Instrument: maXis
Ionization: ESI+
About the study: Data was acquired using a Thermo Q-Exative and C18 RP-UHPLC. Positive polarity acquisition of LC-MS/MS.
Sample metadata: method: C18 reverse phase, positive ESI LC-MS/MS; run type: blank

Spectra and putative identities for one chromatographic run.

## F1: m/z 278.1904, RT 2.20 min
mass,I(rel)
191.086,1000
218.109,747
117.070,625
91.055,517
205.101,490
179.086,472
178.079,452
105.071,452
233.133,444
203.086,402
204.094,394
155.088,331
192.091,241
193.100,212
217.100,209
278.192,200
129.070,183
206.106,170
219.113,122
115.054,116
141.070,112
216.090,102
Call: The ion is C20H24N+.

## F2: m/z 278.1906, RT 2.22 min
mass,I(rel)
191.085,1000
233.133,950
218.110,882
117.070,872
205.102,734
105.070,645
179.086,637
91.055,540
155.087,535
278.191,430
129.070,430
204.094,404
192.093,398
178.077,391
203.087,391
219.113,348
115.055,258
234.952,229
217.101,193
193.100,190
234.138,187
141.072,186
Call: The ion is C20H24N+.

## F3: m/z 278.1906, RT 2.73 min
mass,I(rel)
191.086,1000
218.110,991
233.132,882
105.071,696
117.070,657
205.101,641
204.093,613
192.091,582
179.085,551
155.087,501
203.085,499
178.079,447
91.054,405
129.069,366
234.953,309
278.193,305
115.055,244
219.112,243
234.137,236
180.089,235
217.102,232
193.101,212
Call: Assigned ions: 233.132 C18H17+, 191.086 C15H11+, 117.070 C9H9+, 105.071 C8H9+. The ion is C20H24N+.

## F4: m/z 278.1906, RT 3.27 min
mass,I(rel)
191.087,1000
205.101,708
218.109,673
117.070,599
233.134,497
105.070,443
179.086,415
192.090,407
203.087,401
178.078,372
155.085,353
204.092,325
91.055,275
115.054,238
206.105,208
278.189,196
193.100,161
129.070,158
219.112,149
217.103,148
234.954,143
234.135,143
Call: The ion is C20H24N+.

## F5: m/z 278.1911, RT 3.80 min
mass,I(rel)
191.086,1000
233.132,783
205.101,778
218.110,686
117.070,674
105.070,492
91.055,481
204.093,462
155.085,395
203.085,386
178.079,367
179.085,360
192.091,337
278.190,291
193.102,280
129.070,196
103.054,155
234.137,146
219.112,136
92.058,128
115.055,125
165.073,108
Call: Main product ions: 233.132 C18H17+, 191.086 C15H11+. Neutral formula C20H23N ([M+H]+); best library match Amitriptyline, SMILES CN(C)CCC=C1c2ccccc2CCc2ccccc21.

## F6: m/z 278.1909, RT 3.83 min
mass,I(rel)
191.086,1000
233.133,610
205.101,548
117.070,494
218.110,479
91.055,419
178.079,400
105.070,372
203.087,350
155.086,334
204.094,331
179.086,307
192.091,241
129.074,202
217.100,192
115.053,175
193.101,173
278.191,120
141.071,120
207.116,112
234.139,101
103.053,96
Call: The ion is C20H24N+.

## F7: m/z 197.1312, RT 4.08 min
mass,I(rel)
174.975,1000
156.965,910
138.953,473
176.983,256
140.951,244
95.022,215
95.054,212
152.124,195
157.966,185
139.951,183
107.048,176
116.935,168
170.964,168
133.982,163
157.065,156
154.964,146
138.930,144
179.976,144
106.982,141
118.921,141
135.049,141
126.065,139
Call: No annotation.

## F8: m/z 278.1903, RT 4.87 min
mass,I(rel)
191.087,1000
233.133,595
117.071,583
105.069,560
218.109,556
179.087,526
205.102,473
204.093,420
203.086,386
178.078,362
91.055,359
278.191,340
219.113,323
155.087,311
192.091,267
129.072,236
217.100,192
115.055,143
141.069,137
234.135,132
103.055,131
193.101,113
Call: Fragments: 233.133 C18H17+, 191.087 C15H11+, 117.071 C9H9+, 105.069 C8H9+. The ion is C20H24N+.

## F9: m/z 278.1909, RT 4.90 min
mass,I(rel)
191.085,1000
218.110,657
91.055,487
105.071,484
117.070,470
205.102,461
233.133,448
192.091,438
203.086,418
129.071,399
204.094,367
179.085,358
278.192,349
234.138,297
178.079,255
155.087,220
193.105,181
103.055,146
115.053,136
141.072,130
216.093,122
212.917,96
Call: The ion is C20H24N+.

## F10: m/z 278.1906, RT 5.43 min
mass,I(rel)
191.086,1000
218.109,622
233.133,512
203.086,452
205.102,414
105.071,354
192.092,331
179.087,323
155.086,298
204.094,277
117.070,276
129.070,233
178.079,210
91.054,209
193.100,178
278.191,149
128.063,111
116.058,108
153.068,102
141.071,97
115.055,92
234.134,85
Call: The ion is C20H24N+.

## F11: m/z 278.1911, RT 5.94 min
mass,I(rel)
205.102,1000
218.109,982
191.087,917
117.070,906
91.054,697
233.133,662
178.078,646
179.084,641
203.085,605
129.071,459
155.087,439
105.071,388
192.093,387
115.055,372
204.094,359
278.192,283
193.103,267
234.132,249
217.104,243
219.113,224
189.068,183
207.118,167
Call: Assigned ions: 205.102 C16H13+, 191.087 C15H11+, 117.070 C9H9+. The ion is C20H24N+.

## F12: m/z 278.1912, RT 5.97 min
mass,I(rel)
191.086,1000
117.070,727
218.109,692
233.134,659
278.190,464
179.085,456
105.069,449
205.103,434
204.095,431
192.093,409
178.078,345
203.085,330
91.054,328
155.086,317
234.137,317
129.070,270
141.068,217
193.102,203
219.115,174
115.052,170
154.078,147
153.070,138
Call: The ion is C20H24N+.

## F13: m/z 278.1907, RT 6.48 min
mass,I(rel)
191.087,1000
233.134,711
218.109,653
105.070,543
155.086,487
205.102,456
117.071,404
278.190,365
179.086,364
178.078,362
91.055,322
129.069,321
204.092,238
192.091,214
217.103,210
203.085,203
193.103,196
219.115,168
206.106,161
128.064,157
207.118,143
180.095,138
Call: Assigned ions: 233.134 C18H17+, 191.087 C15H11+, 105.070 C8H9+. The ion is C20H24N+.

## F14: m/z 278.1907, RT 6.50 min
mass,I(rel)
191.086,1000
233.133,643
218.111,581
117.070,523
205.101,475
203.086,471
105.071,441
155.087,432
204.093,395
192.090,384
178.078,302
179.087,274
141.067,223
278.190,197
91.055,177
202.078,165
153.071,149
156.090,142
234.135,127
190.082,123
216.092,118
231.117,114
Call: The ion is C20H24N+. Class: Dibenzocycloheptenes.

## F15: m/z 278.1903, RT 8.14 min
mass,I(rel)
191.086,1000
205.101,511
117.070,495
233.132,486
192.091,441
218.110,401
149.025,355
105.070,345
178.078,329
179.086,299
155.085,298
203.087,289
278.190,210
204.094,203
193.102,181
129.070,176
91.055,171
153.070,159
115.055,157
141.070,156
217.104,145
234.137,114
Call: The ion is C20H24N+.

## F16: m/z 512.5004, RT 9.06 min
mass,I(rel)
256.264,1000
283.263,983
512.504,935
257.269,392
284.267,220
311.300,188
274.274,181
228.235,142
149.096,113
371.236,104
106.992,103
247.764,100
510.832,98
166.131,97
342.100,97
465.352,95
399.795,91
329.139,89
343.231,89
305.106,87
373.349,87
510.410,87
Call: Unknown.

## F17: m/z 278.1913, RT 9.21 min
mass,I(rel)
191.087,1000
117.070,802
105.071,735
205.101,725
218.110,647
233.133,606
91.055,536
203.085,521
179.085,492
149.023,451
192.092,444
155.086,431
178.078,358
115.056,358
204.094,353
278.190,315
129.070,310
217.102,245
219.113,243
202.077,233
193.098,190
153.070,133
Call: Assigned ions: 233.133 C18H17+, 205.101 C16H13+, 191.087 C15H11+, 117.070 C9H9+, 105.071 C8H9+, 91.055 C7H7+. The ion is C20H24N+.

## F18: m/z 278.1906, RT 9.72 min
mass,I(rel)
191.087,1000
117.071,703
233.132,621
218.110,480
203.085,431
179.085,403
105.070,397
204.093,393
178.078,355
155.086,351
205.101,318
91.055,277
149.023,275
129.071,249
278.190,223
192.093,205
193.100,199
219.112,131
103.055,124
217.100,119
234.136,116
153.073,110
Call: Fragment formulas: 191.087 C15H11+, 117.071 C9H9+. The ion is C20H24N+.

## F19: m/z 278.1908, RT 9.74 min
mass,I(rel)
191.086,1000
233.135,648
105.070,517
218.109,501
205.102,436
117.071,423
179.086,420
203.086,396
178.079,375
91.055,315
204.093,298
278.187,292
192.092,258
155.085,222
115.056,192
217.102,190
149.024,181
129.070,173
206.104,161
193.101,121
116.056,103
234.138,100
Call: The ion is C20H24N+.

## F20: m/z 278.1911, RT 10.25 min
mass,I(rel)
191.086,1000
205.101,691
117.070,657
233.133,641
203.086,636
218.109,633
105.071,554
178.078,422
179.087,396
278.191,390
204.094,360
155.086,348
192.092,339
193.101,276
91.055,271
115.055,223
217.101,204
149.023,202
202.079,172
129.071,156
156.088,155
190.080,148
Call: Main product ions: 205.101 C16H13+, 191.086 C15H11+, 117.070 C9H9+. The ion is C20H24N+.
